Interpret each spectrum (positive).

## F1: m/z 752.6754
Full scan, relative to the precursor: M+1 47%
- 467.4092 | 100 (C29H55O4+)
- 493.4249 | 96 (C31H57O4+)
- 577.5185 | 87 (C37H69O4+)
- 95.0853 | 65 (C7H11+)
- 465.3936 | 64 (C29H53O4+)
- 123.1166 | 59 (C9H15+)
- 523.4713 | 45 (C33H63O4+)
- 81.0698 | 45 (C6H9+)
- 453.3934 | 42 (C28H53O4+)
- 109.1008 | 36 (C8H13+)
- 549.4869 | 34 (C35H65O4+)
- 439.3775 | 30 (C27H51O4+)
- 97.1009 | 30 (C7H13+)
- 507.4413 | 30
- 479.4080 | 29 (C30H55O4+)
- 83.0854 | 27 (C6H11+)
- 509.4564 | 26 (C32H61O4+)
- 535.4714 | 20 (C34H63O4+)
- 111.1164 | 20 (C8H15+)
- 521.4540 | 20 (C33H61O4+)
- 88.1119 | 17
- 299.2579 | 16 (C18H35O3+)
Result: Ion formula C46H90NO6+; adduct and structure open. Likely class: Glycerolipids. (p = 1.00). It comes off at 1211 s. Collision energy 30.

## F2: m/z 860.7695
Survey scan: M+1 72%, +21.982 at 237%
- 102.1274 | 100
- 549.4860 | 59 (C35H65O4+)
- 109.1012 | 23 (C8H13+)
- 95.0859 | 15 (C7H11+)
- 575.5018 | 13 (C37H67O4+)
- 837.5132 | 13
- 640.8092 | 12
- 711.5966 | 12
- 121.1011 | 11 (C9H13+)
- 118.0763 | 11
Result: Ion formula C54H102NO6+; adduct and structure open. Likely class: Glycerolipids. (p = 0.99). It comes off at 1209 s. Collision energy 30.

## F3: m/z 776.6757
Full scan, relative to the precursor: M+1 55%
- 575.5026 | 100 (C37H67O4+)
- 547.4713 | 87 (C35H63O4+)
- 491.4091 | 77 (C31H55O4+)
- 519.4402 | 77 (C33H59O4+)
- 121.1008 | 34 (C9H13+)
- 95.0853 | 30 (C7H11+)
- 325.2733 | 29 (C20H37O3+)
- 135.1165 | 28 (C10H15+)
- 83.0854 | 27 (C6H11+)
- 297.2421 | 24 (C18H33O3+)
- 109.1008 | 22 (C8H13+)
- 149.1323 | 21 (C11H17+)
- 97.1010 | 15 (C7H13+)
- 123.1165 | 14 (C9H15+)
- 177.1635 | 13 (C13H21+)
- 107.0853 | 12 (C8H11+)
- 205.1948 | 12 (C15H25+)
- 576.5070 | 11
- 548.4725 | 10
- 233.2258 | 9 (C17H29+)
- 251.2361 | 9 (C17H31O+)
- 93.0696 | 9 (C7H9+)
Result: triacylglycerol; TG 45:3; C48H86O6; [M+NH4]+. It comes off at 1206 s. Collision energy 30.

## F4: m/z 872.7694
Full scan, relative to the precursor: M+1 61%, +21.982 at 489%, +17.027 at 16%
- 95.0855 | 100 (C7H11+)
- 731.6962 | 99
- 109.1011 | 66 (C8H13+)
- 97.1008 | 61 (C7H13+)
- 589.5250 | 56
- 561.4890 | 54
- 587.4980 | 39
- 93.0700 | 38 (C7H9+)
- 570.4649 | 37
- 135.1159 | 37 (C10H15+)
- 379.0084 | 36
- 121.1008 | 30 (C9H13+)
Result: Ion formula C55H102NO6+; adduct and structure open. Likely class: Glycerolipids. (p = 1.00). It comes off at 1205 s. Collision energy 30.

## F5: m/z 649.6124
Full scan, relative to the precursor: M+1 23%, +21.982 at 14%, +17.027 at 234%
- 97.1011 | 100 (C7H13+)
- 111.1167 | 61 (C8H15+)
- 233.2258 | 54 (C17H29+)
- 83.0855 | 53 (C6H11+)
- 251.2357 | 50 (C17H31O+)
- 135.1166 | 43 (C10H15+)
- 81.0699 | 40 (C6H9+)
- 69.0700 | 38 (C5H9+)
- 95.0854 | 37 (C7H11+)
- 121.1013 | 33 (C9H13+)
- 125.1325 | 30 (C9H17+)
- 109.1010 | 28 (C8H13+)
- 85.1010 | 24 (C6H13+)
- 71.0854 | 20 (C5H11+)
- 163.1479 | 17 (C12H19+)
- 88.1122 | 16
- 149.1316 | 15 (C11H17+)
- 123.1169 | 15 (C9H15+)
- 137.1329 | 14 (C10H17+)
- 139.1109 | 13 (C9H15O+)
- 395.6832 | 12
- 424.6556 | 11
Result: Ion formula probably C42H81O4+. (p = 0.80). It comes off at 1210 s. Collision energy 30.

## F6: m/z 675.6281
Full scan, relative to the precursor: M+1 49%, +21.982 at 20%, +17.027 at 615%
- 97.1009 | 100 (C7H13+)
- 111.1165 | 69 (C8H15+)
- 83.0854 | 63 (C6H11+)
- 125.1322 | 28 (C9H17+)
- 71.0854 | 24 (C5H11+)
- 85.1010 | 23 (C6H13+)
- 245.2262 | 19 (C18H29+)
- 263.2368 | 19 (C18H31O+)
- 95.0853 | 17 (C7H11+)
- 81.0697 | 15 (C6H9+)
- 109.1008 | 13 (C8H13+)
- 123.1165 | 8 (C9H15+)
- 161.1322 | 8 (C12H17+)
- 147.1166 | 8 (C11H15+)
- 133.1008 | 8 (C10H13+)
- 139.1479 | 7 (C10H19+)
- 121.1009 | 7 (C9H13+)
- 163.1479 | 6 (C12H19+)
- 175.1479 | 6 (C13H19+)
- 135.1167 | 6 (C10H15+)
- 149.1322 | 6 (C11H17+)
- 107.0852 | 5 (C8H11+)
Result: Ion formula probably C44H83O4+. (p = 0.55). It comes off at 1202 s. Collision energy 30.

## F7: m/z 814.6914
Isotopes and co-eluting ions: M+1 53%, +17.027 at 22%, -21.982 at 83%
- 545.4564 | 100 (C35H61O4+)
- 519.4400 | 93 (C33H59O4+)
- 573.4877 | 91 (C37H65O4+)
- 95.0853 | 63 (C7H11+)
- 109.1008 | 46 (C8H13+)
- 547.4725 | 36
- 121.1008 | 36 (C9H13+)
- 135.1167 | 33 (C10H15+)
- 123.1165 | 25 (C9H15+)
- 97.1010 | 22 (C7H13+)
- 517.4250 | 21 (C33H57O4+)
- 559.4744 | 19
- 557.4558 | 18 (C36H61O4+)
- 599.5007 | 17 (C39H67O4+)
- 107.0852 | 16 (C8H11+)
- 585.4847 | 15
- 93.0696 | 15 (C7H9+)
- 149.1320 | 14 (C11H17+)
- 531.4372 | 13
- 495.4408 | 13 (C31H59O4+)
- 133.1011 | 13 (C10H13+)
- 237.2211 | 12 (C16H29O+)
Result: [M+NH4]+ of TG 48:5, C51H88O6 (rule-based lipid annotation). It comes off at 1205 s. Collision energy 30.

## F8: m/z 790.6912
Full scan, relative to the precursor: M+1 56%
- 493.4248 | 100 (C31H57O4+)
- 547.4717 | 93 (C35H63O4+)
- 95.0853 | 70 (C7H11+)
- 505.4248 | 62 (C32H57O4+)
- 533.4556 | 53 (C34H61O4+)
- 109.1009 | 49 (C8H13+)
- 123.1166 | 44 (C9H15+)
- 477.3932 | 41 (C30H53O4+)
- 519.4399 | 41 (C33H59O4+)
- 615.5336 | 38 (C40H71O4+)
- 561.4873 | 37 (C36H65O4+)
- 121.1008 | 36 (C9H13+)
- 135.1166 | 31 (C10H15+)
- 491.4087 | 31 (C31H55O4+)
- 83.0854 | 30 (C6H11+)
- 587.5027 | 29 (C38H67O4+)
- 545.4564 | 26 (C35H61O4+)
- 521.4571 | 25
- 531.4393 | 25 (C34H59O4+)
- 97.1009 | 24 (C7H13+)
- 149.1320 | 19 (C11H17+)
- 263.2361 | 17 (C18H31O+)
Result: [M+NH4]+ of TG 46:3, C49H88O6 (rule-based lipid annotation). It comes off at 1205 s. Collision energy 30.

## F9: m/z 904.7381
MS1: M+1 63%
- 585.4875 | 100 (C38H65O4+)
- 95.0853 | 51 (C7H11+)
- 201.1635 | 44 (C15H21+)
- 131.0852 | 44 (C10H11+)
- 119.0852 | 42 (C9H11+)
- 121.1009 | 39 (C9H13+)
- 135.1167 | 34 (C10H15+)
- 109.1009 | 31 (C8H13+)
- 107.0853 | 31 (C8H11+)
- 133.1008 | 31 (C10H13+)
- 145.1010 | 30 (C11H13+)
- 117.0696 | 30 (C9H9+)
- 325.2733 | 29 (C20H37O3+)
- 105.0696 | 27 (C8H9+)
- 299.2578 | 26 (C18H35O3+)
- 159.1166 | 25 (C12H15+)
- 161.1322 | 23 (C12H17+)
- 609.4871 | 22 (C40H65O4+)
- 173.1322 | 21 (C13H17+)
- 147.1165 | 19 (C11H15+)
- 583.4718 | 18 (C38H63O4+)
- 619.4639 | 18
Result: Ion formula probably C58H98NO6+. It comes off at 1206 s. Collision energy 30.

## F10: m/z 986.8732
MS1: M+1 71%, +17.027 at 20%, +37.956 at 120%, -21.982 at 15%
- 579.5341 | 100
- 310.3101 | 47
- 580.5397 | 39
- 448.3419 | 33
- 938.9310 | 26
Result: Not annotated. It comes off at 1207 s. Collision energy 30.

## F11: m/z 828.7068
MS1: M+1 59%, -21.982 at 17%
- 509.4560 | 100 (C32H61O4+)
- 95.0853 | 48 (C7H11+)
- 583.4714 | 32 (C38H63O4+)
- 201.1637 | 32 (C15H21+)
- 109.1010 | 29 (C8H13+)
- 535.4716 | 27 (C34H63O4+)
- 121.1009 | 26 (C9H13+)
- 131.0853 | 24 (C10H11+)
- 543.4399 | 23 (C35H59O4+)
- 285.2467 | 22
- 569.4557 | 21 (C37H61O4+)
- 299.2576 | 20 (C18H35O3+)
- 119.0853 | 19 (C9H11+)
- 91.0540 | 19 (C7H7+)
- 93.0696 | 19 (C7H9+)
- 117.0696 | 18 (C9H9+)
- 135.1167 | 18 (C10H15+)
- 133.1009 | 17 (C10H13+)
- 161.1324 | 17 (C12H17+)
- 159.1166 | 17 (C12H15+)
- 105.0695 | 16 (C8H9+)
- 145.1009 | 16 (C11H13+)
Result: triacylglycerol; TG 49:5; C52H90O6; [M+NH4]+. It comes off at 1211 s. Collision energy 30.

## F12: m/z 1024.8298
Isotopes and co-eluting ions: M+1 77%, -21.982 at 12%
- 617.5497 | 100 (C40H73O4+)
- 310.3103 | 33 (C20H40NO+)
- 618.5501 | 10
- 603.5326 | 9 (C39H71O4+)
- 109.1012 | 7 (C8H13+)
- 135.1162 | 4
- 617.4192 | 4
- 121.1016 | 3
- 265.2532 | 3
- 123.1162 | 3
- 149.1329 | 3
- 151.1487 | 2
- 408.2852 | 2
- 247.2416 | 2
- 589.5181 | 2
- 111.1172 | 2
- 279.2681 | 2
- 137.1321 | 2
Result: C60H115NO9P+; most likely C60H114NO9P as [M+H]+. No structure assigned. Likely class: Glycerophospholipids. (p = 0.96). It comes off at 1207 s. Collision energy 30.
Possible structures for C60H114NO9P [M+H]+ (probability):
- CCCCCCCCC=CCCCCCCCC(=O)OC(COC(=O)CCCCCCCC=CCCCCCCCCC)COP(=O)(O)OCCNC(=O)CCCCCCCCCCCCCCCCC (in silico): 0.06
- CCCCCCCCC=CCCCCCCCC(=O)OCC(COP(=O)(O)OCCNC(=O)CCCCCCCCCCCCCCCCC)OC(=O)CCCCCCCC=CCCCCCCCCC (in silico): 0.05
- other: 0.89

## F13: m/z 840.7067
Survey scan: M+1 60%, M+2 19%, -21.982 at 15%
- 521.4561 | 100 (C33H61O4+)
- 95.0853 | 38 (C7H11+)
- 121.1008 | 26 (C9H13+)
- 201.1635 | 25 (C15H21+)
- 109.1009 | 24 (C8H13+)
- 131.0852 | 22 (C10H11+)
- 135.1166 | 19 (C10H15+)
- 145.1010 | 18 (C11H13+)
- 119.0852 | 17 (C9H11+)
- 117.0695 | 16 (C9H9+)
- 93.0697 | 15 (C7H9+)
- 97.1009 | 15 (C7H13+)
- 107.0853 | 15 (C8H11+)
- 91.0540 | 15 (C7H7+)
- 267.2103 | 13 (C20H27+)
- 159.1166 | 13 (C12H15+)
- 133.1010 | 13 (C10H13+)
- 123.1164 | 12 (C9H15+)
- 105.0696 | 12 (C8H9+)
- 611.5027 | 11 (C40H67O4+)
- 555.4416 | 11
- 541.4250 | 11 (C35H57O4+)
Result: C53H94NO6+; most likely C53H90O6 as [M+NH4]+. No structure assigned. Likely class: Glycerolipids. (p = 0.97). It comes off at 1202 s. Collision energy 30.

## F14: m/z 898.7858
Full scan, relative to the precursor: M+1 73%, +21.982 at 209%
- 95.0857 | 100 (C7H11+)
- 587.5034 | 93 (C38H67O4+)
- 102.1280 | 72
- 109.1012 | 52 (C8H13+)
- 121.1010 | 51 (C9H13+)
- 277.2165 | 50 (C18H29O2+)
- 603.5146 | 42
- 161.1326 | 39 (C12H17+)
- 163.1486 | 37 (C12H19+)
- 149.1320 | 36 (C11H17+)
- 133.1006 | 30 (C10H13+)
- 616.5340 | 29
- 353.3063 | 27 (C25H39N+•)
- 574.5071 | 27
- 123.1172 | 27 (C9H15+)
- 107.0855 | 27 (C8H11+)
- 171.0356 | 26
- 265.0027 | 25
- 187.1479 | 25 (C14H19+)
Result: Ion formula C57H104NO6+; adduct and structure open. Likely class: Glycerolipids. (p = 1.00). It comes off at 1205 s. Collision energy 30.

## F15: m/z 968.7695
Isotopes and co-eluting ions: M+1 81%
- 649.5201 | 100 (C46H67NO+•)
- 119.0852 | 68 (C9H11+)
- 201.1636 | 58 (C15H21+)
- 121.1009 | 52 (C9H13+)
- 133.1007 | 52 (C10H13+)
- 105.0698 | 52 (C8H9+)
- 145.1008 | 50 (C11H13+)
- 131.0855 | 48 (C10H11+)
- 117.0694 | 45 (C9H9+)
- 107.0852 | 44 (C8H11+)
- 159.1169 | 37 (C12H15+)
- 161.1325 | 37 (C12H17+)
- 647.5086 | 36 (C39H69NO6+•)
- 147.1169 | 33 (C11H15+)
- 363.2891 | 33 (C23H39O3+)
- 109.1011 | 28 (C8H13+)
- 173.1321 | 27 (C13H17+)
- 135.1167 | 25 (C10H15+)
- 185.1327 | 24 (C14H17+)
- 187.1481 | 21 (C14H19+)
- 645.4922 | 20
- 175.1480 | 19 (C13H19+)
Result: Ion formula C63H102NO6+; adduct and structure open. Likely class: Glycerolipids. (p = 1.00). It comes off at 1202 s. Collision energy 30.

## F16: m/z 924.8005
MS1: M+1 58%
- 102.1276 | 100
- 339.2900 | 23
- 285.2218 | 21
- 589.5244 | 21
- 267.2103 | 19 (C20H27+)
- 201.1633 | 18 (C15H21+)
- 587.5035 | 16 (C38H67O4+)
- 135.1169 | 16 (C10H15+)
- 121.1018 | 13 (C9H13+)
- 145.1009 | 13 (C11H13+)
- 107.0859 | 12 (C8H11+)
- 187.1486 | 12 (C14H19+)
- 173.1327 | 12 (C13H17+)
- 109.1011 | 11 (C8H13+)
- 183.1190 | 11
- 159.1159 | 9 (C12H15+)
- 149.1328 | 9 (C11H17+)
- 590.0701 | 9
Result: Ion formula C59H106NO6+; adduct and structure open. Likely class: Glycerolipids. (p = 0.94). It comes off at 1205 s. Collision energy 30.

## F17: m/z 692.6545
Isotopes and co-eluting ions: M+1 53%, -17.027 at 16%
- 97.1009 | 100 (C7H13+)
- 111.1165 | 76 (C8H15+)
- 83.0854 | 64 (C6H11+)
- 125.1321 | 34 (C9H17+)
- 85.1010 | 28 (C6H13+)
- 263.2366 | 20 (C18H31O+)
- 245.2261 | 18 (C18H29+)
- 81.0697 | 16 (C6H9+)
- 95.0853 | 13 (C7H11+)
- 109.1008 | 12 (C8H13+)
- 139.1478 | 10 (C10H19+)
- 123.1164 | 8 (C9H15+)
- 161.1321 | 7 (C12H17+)
- 133.1009 | 7 (C10H13+)
- 147.1165 | 6 (C11H15+)
- 121.1008 | 6 (C9H13+)
- 163.1479 | 6 (C12H19+)
- 149.1322 | 6 (C11H17+)
- 175.1476 | 6 (C13H19+)
- 179.1427 | 5 (C12H19O+)
- 165.1272 | 5 (C11H17O+)
- 137.1319 | 5 (C10H17+)
Result: C44H86NO4+; most likely C44H82O4 as [M+NH4]+. No structure assigned. (p = 0.70). It comes off at 1200 s. Collision energy 30.

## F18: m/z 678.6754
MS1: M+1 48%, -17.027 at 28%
- 109.1009 | 100 (C8H13+)
- 95.0853 | 97 (C7H11+)
- 83.0854 | 75 (C6H11+)
- 97.1009 | 74 (C7H13+)
- 111.1165 | 56 (C8H15+)
- 123.1165 | 55 (C9H15+)
- 81.0698 | 51 (C6H9+)
- 361.3829 | 42 (C26H49+)
- 137.1324 | 30 (C10H17+)
- 379.3929 | 26 (C26H51O+)
- 125.1322 | 25 (C9H17+)
- 265.2530 | 24 (C18H33O+)
- 85.1010 | 23 (C6H13+)
- 151.1479 | 20 (C11H19+)
- 165.1635 | 12 (C12H21+)
- 247.2422 | 10 (C18H31+)
- 139.1472 | 9 (C10H19+)
- 179.1790 | 8 (C13H23+)
- 193.1957 | 7
- 135.1169 | 7 (C10H15+)
- 207.2111 | 6 (C15H27+)
- 221.2272 | 5
Result: C44H88NO3+; most likely C44H84O3 as [M+NH4]+. No structure assigned. (p = 0.96). It comes off at 1208 s. Collision energy 30.

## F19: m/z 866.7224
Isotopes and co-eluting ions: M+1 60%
- 547.4714 | 100 (C35H63O4+)
- 95.0853 | 42 (C7H11+)
- 201.1635 | 32 (C15H21+)
- 121.1009 | 31 (C9H13+)
- 109.1008 | 31 (C8H13+)
- 131.0852 | 26 (C10H11+)
- 135.1166 | 25 (C10H15+)
- 119.0853 | 22 (C9H11+)
- 91.0540 | 19 (C7H7+)
- 93.0696 | 19 (C7H9+)
- 107.0852 | 18 (C8H11+)
- 133.1009 | 18 (C10H13+)
- 159.1166 | 18 (C12H15+)
- 145.1009 | 18 (C11H13+)
- 105.0696 | 18 (C8H9+)
- 117.0696 | 16 (C9H9+)
- 339.2903 | 15
- 97.1009 | 15 (C7H13+)
- 123.1165 | 15 (C9H15+)
- 173.1322 | 13 (C13H17+)
- 149.1321 | 13 (C11H17+)
- 161.1322 | 13 (C12H17+)
Result: triacylglycerol; TG 52:7; C55H92O6; [M+NH4]+. It comes off at 1203 s. Collision energy 30.

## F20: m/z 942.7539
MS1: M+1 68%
- 623.5028 | 100 (C41H67O4+)
- 339.2889 | 84 (C21H39O3+)
- 201.1634 | 73 (C15H21+)
- 131.0852 | 71 (C10H11+)
- 117.0696 | 51 (C9H9+)
- 119.0852 | 50 (C9H11+)
- 145.1009 | 47 (C11H13+)
- 159.1166 | 41 (C12H15+)
- 105.0696 | 39 (C8H9+)
- 121.1008 | 38 (C9H13+)
- 133.1010 | 35 (C10H13+)
- 107.0852 | 32 (C8H11+)
- 109.1009 | 30 (C8H13+)
- 173.1322 | 29 (C13H17+)
- 135.1166 | 27 (C10H15+)
- 267.2104 | 27 (C20H27+)
- 129.0695 | 25 (C10H9+)
- 147.1168 | 23 (C11H15+)
- 185.1322 | 22 (C14H17+)
- 161.1321 | 20 (C12H17+)
- 171.1166 | 20 (C13H15+)
- 157.1008 | 18 (C12H13+)
Result: triacylglycerol; TG 58:11; C61H96O6; [M+NH4]+. It comes off at 1205 s. Collision energy 30.

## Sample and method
Species: Caenorhabditis elegans
Mass spectrometer: Thermo Orbitrap ID-X Tribrid
Material: whole worms (day 1 adults)
Medium: NGM plates with OP50, 51 mM NaCl
Method: positive mode lipidomics, C18
Genotype: wild type
Time: day 1 adult
Sample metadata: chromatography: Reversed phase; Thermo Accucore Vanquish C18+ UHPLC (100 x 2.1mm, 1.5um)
Title: Soma to neuron communication links stress adaptation to stress avoidance behavior
Repository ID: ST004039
